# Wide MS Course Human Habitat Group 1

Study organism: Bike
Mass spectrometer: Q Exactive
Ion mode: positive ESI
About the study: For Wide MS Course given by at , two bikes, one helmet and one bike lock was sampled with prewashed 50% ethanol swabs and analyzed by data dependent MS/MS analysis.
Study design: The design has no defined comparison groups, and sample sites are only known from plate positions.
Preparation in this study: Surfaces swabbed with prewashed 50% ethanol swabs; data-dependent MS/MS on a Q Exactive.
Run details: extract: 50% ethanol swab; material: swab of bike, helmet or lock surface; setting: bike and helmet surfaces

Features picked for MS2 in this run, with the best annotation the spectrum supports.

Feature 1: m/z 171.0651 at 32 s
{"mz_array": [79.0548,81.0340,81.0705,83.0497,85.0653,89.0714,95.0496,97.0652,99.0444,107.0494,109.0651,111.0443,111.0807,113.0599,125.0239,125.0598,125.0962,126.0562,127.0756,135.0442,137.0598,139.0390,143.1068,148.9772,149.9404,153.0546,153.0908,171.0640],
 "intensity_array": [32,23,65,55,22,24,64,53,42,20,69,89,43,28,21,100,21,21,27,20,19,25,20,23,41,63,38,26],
 "ion": ["C6H7+","C5H5O+","C6H9+","C5H7O+","C5H9O+","","C6H7O+","C6H9O+","C5H7O2+","C7H7O+","C7H9O+","C6H7O2+","","C6H9O2+","C6H5O3+","C7H9O2+","","","C7H11O2+","C8H7O2+","","C7H7O3+","","","","C8H9O3+","","precursor"]}
Best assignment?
Ion C8H11O4+, likely [M+H]+ of C8H10O4; structure open. (p = 0.77)

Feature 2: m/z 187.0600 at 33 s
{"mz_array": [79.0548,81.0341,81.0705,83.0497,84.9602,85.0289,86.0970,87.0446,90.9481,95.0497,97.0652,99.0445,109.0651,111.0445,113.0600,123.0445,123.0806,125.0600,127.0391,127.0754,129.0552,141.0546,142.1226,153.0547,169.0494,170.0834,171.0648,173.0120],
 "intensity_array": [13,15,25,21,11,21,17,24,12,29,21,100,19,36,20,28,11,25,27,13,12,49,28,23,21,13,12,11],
 "ion": ["C6H7+","C5H5O+","C6H9+","C5H7O+","","C4H5O2+","","C4H7O2+","","C6H7O+","C6H9O+","C5H7O2+","C7H9O+","C6H7O2+","C6H9O2+","C7H7O2+","","C7H9O2+","C6H7O3+","","C6H9O3+","C7H9O3+","","","C8H9O4+","","",""]}
Annotation?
Ion C8H11O5+; neutral C8H10O5, RDBE 4; structure open.

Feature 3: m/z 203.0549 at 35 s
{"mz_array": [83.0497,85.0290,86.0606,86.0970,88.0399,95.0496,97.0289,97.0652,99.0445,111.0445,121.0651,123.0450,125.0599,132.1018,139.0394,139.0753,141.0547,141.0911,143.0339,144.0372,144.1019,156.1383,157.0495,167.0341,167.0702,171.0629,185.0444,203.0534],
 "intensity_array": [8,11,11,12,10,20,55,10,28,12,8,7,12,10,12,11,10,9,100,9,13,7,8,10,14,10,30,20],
 "ion": ["C5H7O+","C4H5O2+","","","","C6H7O+","C5H5O2+","C6H9O+","C5H7O2+","C6H7O2+","","C7H7O2+","C7H9O2+","","C7H7O3+","","C7H9O3+","","C6H7O4+","","","","C7H9O4+","C8H7O4+","","","C8H9O5+","precursor"]}
Identity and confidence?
Level 4: C8H11O6+.

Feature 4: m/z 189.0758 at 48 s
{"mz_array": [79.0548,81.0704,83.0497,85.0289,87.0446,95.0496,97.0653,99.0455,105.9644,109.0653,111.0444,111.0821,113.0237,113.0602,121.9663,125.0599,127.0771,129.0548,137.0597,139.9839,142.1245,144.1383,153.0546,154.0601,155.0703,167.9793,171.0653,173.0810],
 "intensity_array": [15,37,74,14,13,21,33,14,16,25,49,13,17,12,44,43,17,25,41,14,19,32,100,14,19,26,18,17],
 "ion": ["C6H7+","C6H9+","C5H7O+","C4H5O2+","C4H7O2+","C6H7O+","C6H9O+","","","C7H9O+","C6H7O2+","","C5H5O3+","C6H9O2+","","C7H9O2+","","C6H9O3+","","","","","C8H9O3+","","","","C8H11O4+",""]}
What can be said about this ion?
The ion is C8H13O5+. (p = 0.98)

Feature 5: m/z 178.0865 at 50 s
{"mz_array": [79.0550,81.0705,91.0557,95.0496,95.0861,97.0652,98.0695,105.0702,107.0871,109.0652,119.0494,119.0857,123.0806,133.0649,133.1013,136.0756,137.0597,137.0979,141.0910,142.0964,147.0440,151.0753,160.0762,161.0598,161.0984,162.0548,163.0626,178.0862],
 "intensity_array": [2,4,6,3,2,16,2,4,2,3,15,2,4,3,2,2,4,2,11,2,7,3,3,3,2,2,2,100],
 "ion": ["C6H7+","C6H9+","","C6H7O+","C7H11+","C6H9O+","","C8H9+","","C7H9O+","C8H7O+","C9H11+","","C9H9O+","","C8H10NO+","C8H9O2+","","","","C9H7O2+","C9H11O2+","C10H10NO+","C10H9O2+","","C9H8NO2+","C9H9NO2+•","precursor"]}
What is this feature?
The ion is C10H12NO2+. (p = 0.99)

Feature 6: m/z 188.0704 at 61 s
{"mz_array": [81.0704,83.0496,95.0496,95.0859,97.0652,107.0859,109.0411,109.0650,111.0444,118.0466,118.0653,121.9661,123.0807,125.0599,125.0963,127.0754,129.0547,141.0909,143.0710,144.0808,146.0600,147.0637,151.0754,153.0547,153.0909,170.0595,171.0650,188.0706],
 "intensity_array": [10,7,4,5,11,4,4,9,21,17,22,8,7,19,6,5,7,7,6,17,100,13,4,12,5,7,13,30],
 "ion": ["","C5H7O+","","","","","","","C6H7O2+","","C8H8N+","","","","","","","","","C10H10N+","C9H8NO+","","","","","C11H8NO+","","precursor"]}
What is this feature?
The ion is C11H10NO2+. (p = 0.99)

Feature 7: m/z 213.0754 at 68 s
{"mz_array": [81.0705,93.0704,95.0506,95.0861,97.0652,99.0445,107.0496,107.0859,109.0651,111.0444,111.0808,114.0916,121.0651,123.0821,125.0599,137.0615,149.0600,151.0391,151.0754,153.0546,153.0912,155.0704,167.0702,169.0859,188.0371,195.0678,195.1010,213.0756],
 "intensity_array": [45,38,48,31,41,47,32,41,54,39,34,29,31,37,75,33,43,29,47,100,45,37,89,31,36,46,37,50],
 "ion": ["C6H9+","C7H9+","","C7H11+","C6H9O+","C5H7O2+","C7H7O+","C8H11+","C7H9O+","C6H7O2+","C7H11O+","","C8H9O+","","C7H9O2+","","C9H9O2+","C8H7O3+","C9H11O2+","C8H9O3+","","C8H11O3+","C9H11O3+","C9H13O3+","","","","precursor"]}
What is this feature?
The ion is C10H13O5+. (p = 0.99)

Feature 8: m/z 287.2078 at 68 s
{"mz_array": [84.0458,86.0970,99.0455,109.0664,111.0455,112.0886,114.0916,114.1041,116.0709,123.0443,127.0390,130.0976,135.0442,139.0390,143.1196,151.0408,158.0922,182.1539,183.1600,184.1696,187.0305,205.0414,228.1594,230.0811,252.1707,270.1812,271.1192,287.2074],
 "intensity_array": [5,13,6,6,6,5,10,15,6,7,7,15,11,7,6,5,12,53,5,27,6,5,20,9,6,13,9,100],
 "ion": ["","C5H12N+","","","","","C6H12NO+","","C5H10NO2+","C7H7O2+","C6H7O3+","C5H12N3O+","C8H7O2+","C7H7O3+","","","C6H12N3O2+","C11H20NO+","","C11H22NO+","","","C12H22NO3+","","C13H22N3O2+","C13H24N3O3+","","precursor"]}
Best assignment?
Best ion formula, uncertain: C13H27N4O3+. (p = 0.57)

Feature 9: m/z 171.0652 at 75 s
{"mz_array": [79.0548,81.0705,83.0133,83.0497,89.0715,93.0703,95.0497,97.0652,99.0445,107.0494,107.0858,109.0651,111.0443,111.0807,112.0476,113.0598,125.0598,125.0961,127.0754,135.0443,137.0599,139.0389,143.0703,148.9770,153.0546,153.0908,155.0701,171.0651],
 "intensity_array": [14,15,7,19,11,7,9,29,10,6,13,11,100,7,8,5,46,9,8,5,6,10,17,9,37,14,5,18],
 "ion": ["C6H7+","C6H9+","C4H3O2+","C5H7O+","","C7H9+","C6H7O+","C6H9O+","C5H7O2+","C7H7O+","","C7H9O+","C6H7O2+","","","C6H9O2+","C7H9O2+","","C7H11O2+","C8H7O2+","","C7H7O3+","C7H11O3+","","C8H9O3+","","","precursor"]}
What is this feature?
The ion is C8H11O4+. (p = 1.00)

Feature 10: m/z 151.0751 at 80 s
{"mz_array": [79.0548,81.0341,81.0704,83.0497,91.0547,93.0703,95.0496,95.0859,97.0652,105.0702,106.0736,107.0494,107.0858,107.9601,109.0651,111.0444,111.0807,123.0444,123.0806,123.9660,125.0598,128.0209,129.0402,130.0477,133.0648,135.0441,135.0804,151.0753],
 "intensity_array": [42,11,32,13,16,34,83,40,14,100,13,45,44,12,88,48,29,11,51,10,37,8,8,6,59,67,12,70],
 "ion": ["C6H7+","C5H5O+","C6H9+","C5H7O+","C7H7+","C7H9+","C6H7O+","C7H11+","C6H9O+","C8H9+","","C7H7O+","C8H11+","","C7H9O+","C6H7O2+","","C7H7O2+","","","C7H9O2+","","","","C9H9O+","C8H7O2+","","precursor"]}
Identity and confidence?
The ion is C9H11O2+. (p = 1.00)

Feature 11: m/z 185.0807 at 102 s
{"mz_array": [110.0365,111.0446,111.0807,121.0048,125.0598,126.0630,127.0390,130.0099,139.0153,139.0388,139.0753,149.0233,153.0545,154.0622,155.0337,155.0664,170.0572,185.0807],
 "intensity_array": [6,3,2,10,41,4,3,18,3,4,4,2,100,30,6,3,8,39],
 "ion": ["","C6H7O2+","","","C7H9O2+","","C6H7O3+","","","C7H7O3+","","","C8H9O3+","C8H10O3+•","C7H7O4+","","","precursor"]}
What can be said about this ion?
Tentative: 3,4,5-Trimethoxyphenol (C9H12O4, [M+H]+), c1(OC)cc(O)cc(OC)c1OC, or a close isomer. (Benzenoids / Phenols)

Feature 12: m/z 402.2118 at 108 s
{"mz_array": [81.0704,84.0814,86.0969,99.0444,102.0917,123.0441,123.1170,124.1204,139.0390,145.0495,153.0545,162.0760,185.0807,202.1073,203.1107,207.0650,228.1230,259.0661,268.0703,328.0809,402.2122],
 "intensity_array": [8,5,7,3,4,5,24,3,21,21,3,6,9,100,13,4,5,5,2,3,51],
 "ion": ["C6H9+","C5H10N+","C5H12N+","","","C7H7O2+","C9H15+","","C7H7O3+","C6H9O4+","","C6H12NO4+","C9H13O4+","C9H16NO4+","","C11H11O4+","C11H18NO4+","","","","precursor"]}
Best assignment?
Ion C19H32NO8+, likely [M+H]+ of C19H31NO8; structure open. (p = 0.92).
Candidates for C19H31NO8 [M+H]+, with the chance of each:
- CC1(C)CC(OC(=O)CCC(=O)O)CC(C)(C)N1CCOC(=O)CCC(=O)O (in silico) 0.21
- none of these 0.79

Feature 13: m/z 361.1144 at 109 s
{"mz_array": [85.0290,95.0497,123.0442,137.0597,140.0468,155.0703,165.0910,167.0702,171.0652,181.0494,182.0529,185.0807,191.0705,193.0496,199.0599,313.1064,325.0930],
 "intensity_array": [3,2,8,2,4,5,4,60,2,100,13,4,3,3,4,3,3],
 "ion": ["","","C7H7O2+","","","C8H11O3+","C10H13O2+","C9H11O3+","","C9H9O4+","","C9H13O4+","","","","",""]}
Identity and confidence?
Ion C15H21O10+, likely [M+H]+ of C15H20O10; structure open. (p = 0.98).
Candidates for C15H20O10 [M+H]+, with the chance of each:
- COc1cc(C(=O)OCC2OC(O)C(O)C(O)C2O)cc(OC)c1O 0.32
- COc1cc(C(=O)C2(O)OC(CO)C(O)C(O)C2O)cc(OC)c1O 0.05
- COc1cc(C(=O)OCC(O)C(O)C(O)C(O)C=O)cc(OC)c1O (in silico) 0.03
- none of these 0.60

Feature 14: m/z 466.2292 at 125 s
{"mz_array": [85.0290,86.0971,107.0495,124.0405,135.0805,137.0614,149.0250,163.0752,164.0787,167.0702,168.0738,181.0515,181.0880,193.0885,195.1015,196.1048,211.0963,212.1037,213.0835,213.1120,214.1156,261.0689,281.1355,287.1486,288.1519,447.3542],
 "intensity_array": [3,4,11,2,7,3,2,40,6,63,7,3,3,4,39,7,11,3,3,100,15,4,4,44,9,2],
 "ion": ["","","C7H7O+","","C9H11O+","","","C10H11O2+","","C9H11O3+","","","","","C11H15O3+","","C11H15O4+","","","C11H17O4+","","","","C14H23O6+","",""]}
Which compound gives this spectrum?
Ion C20H36NO11+, likely [M+NH4]+ of C20H32O11; structure open. (p = 1.00).
Candidates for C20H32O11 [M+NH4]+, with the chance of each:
- COc1cc(CCCO)cc(OC)c1OC(CO)COC1OC(CO)C(O)C(O)C1O (in silico) 0.14
- COc1cc(OC(CO)COC2OC(CO)C(O)C(O)C2O)c(OC)cc1CCCO 0.06
- none of these 0.80

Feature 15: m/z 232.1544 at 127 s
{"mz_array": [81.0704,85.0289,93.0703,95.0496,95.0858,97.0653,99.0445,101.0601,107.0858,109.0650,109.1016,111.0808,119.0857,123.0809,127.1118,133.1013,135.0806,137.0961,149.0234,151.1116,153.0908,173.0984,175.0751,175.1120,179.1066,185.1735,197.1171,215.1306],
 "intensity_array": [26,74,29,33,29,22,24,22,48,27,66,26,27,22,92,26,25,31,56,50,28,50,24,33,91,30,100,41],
 "ion": ["C6H9+","C4H5O2+","C7H9+","C6H7O+","C7H11+","C6H9O+","C5H7O2+","C5H9O2+","C8H11+","C7H9O+","C8H13+","C7H11O+","C9H11+","","C8H15O+","C10H13+","C9H11O+","C9H13O+","","C10H15O+","C9H13O2+","","","","C11H15O2+","","C11H17O3+",""]}
Annotation?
The ion is C11H22NO4+. (p = 1.00)

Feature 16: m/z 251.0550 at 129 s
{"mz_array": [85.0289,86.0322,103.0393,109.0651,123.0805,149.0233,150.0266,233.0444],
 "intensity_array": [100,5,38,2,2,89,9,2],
 "ion": ["C4H5O2+","","C4H7O3+","","","","",""]}
Annotation?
Ion C12H11O6+, likely [M+H]+ of C12H10O6; structure open. (p = 0.84)

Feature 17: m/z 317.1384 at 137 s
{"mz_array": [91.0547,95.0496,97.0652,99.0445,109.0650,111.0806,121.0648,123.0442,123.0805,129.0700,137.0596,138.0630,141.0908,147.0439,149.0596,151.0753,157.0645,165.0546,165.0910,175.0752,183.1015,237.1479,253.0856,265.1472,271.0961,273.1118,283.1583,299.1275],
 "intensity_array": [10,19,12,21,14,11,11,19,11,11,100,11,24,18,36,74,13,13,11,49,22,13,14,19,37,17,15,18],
 "ion": ["C7H7+","C6H7O+","C6H9O+","C5H7O2+","C7H9O+","C7H11O+","C8H9O+","C7H7O2+","","C10H9+","C8H9O2+","","C8H13O2+","C9H7O2+","C9H9O2+","C9H11O2+","C11H9O+","C9H9O3+","C10H13O2+","C11H11O2+","C10H15O3+","","C16H13O3+","","C16H15O4+","C16H17O4+","","C18H19O4+"]}
What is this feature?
Best ion formula, uncertain: C18H21O5+. (p = 0.82)

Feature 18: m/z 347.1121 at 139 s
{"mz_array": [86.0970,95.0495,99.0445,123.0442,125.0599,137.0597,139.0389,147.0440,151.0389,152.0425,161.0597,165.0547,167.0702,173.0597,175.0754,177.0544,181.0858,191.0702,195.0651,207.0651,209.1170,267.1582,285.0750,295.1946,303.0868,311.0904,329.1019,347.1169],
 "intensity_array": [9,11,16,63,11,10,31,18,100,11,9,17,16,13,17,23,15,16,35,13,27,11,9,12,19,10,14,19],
 "ion": ["","C6H7O+","C5H7O2+","C7H7O2+","C7H9O2+","C8H9O2+","C7H7O3+","C9H7O2+","C8H7O3+","","C10H9O2+","C9H9O3+","C9H11O3+","C11H9O2+","C11H11O2+","C10H9O3+","C10H13O3+","C11H11O3+","C10H11O4+","C11H11O4+","","","C16H13O5+","","C16H15O6+","C18H15O5+","C18H17O6+",""]}
What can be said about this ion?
Ion C18H19O7+, likely [M+H]+ of C18H18O7; structure open. (p = 0.73)

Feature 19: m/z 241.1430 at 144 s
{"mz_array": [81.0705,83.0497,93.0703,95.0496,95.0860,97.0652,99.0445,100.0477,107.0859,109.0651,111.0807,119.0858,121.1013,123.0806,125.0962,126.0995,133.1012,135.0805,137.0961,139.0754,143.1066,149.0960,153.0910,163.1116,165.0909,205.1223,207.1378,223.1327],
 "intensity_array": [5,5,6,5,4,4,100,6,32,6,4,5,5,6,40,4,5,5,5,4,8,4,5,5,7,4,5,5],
 "ion": ["C6H9+","C5H7O+","C7H9+","C6H7O+","C7H11+","C6H9O+","C5H7O2+","","C8H11+","C7H9O+","","C9H11+","C9H13+","","","","C10H13+","C9H11O+","C9H13O+","","C8H15O2+","C10H13O+","C9H13O2+","C11H15O+","C10H13O2+","C13H17O2+","","C13H19O3+"]}
What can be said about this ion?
Ion C13H21O4+, likely [M+H]+ of C13H20O4; structure open. (p = 0.84).
Candidates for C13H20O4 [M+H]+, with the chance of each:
- 6,6-dimethylundecane-2,5,7,10-tetrone, CC(=O)CCC(=O)C(C)(C)C(=O)CCC(C)=O (in silico) 0.13
- tridecane-2,5,9,12-tetrone, CC(=O)CCC(=O)CCCC(=O)CCC(C)=O 0.08
- CC12CCC3(OO1)C(C)(C)CCC(=O)C3(C)O2 0.03
- none of these 0.76

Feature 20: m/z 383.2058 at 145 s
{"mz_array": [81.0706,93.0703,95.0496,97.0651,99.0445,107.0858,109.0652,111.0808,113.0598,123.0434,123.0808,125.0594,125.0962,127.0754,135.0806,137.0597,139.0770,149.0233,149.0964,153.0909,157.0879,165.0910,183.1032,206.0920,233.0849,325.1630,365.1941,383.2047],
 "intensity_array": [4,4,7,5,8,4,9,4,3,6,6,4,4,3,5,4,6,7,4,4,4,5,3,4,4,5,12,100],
 "ion": ["C6H9+","C7H9+","C6H7O+","C6H9O+","C5H7O2+","C8H11+","C7H9O+","C7H11O+","C6H9O2+","C7H7O2+","","C7H9O2+","","C7H11O2+","C9H11O+","C8H9O2+","","","C10H13O+","C9H13O2+","","C10H13O2+","","","","C17H25O6+","C20H29O6+","precursor"]}
Which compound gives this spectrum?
Best ion formula, uncertain: C20H31O7+. (p = 0.69)

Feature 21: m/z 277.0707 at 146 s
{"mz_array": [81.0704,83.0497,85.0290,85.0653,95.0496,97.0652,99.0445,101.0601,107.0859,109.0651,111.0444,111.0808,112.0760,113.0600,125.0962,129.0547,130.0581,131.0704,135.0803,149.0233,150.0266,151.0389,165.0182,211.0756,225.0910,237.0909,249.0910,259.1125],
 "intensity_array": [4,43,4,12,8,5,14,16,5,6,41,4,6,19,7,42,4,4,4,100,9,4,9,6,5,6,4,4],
 "ion": ["C6H9+","C5H7O+","C4H5O2+","","C6H7O+","C6H9O+","C5H7O2+","","","C7H9O+","C6H7O2+","","","C6H9O2+","","C6H9O3+","","","","","","C8H7O3+","C8H5O4+","","","","",""]}
Which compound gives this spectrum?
Best ion formula, uncertain: C14H13O6+. (p = 0.84)

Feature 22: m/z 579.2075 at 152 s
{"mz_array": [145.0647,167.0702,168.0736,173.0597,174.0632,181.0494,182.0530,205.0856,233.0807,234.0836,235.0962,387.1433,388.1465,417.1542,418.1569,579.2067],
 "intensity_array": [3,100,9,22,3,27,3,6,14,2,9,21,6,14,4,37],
 "ion": ["","C9H11O3+","","C11H9O2+","","C9H9O4+","","C12H13O3+","C13H13O4+","","C13H15O4+","C21H23O7+","","C22H25O8+","","precursor"]}
Which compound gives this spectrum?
The ion is C28H35O13+. Likely class: Lignan glycosides. (p = 1.00).
Candidates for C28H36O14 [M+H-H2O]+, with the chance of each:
- COc1cc(C2OCC3(OC4OC(CO)C(O)C(O)C4O)C(c4cc(OC)c(O)c(OC)c4)OCC23)cc(OC)c1O 0.15
- none of these 0.85
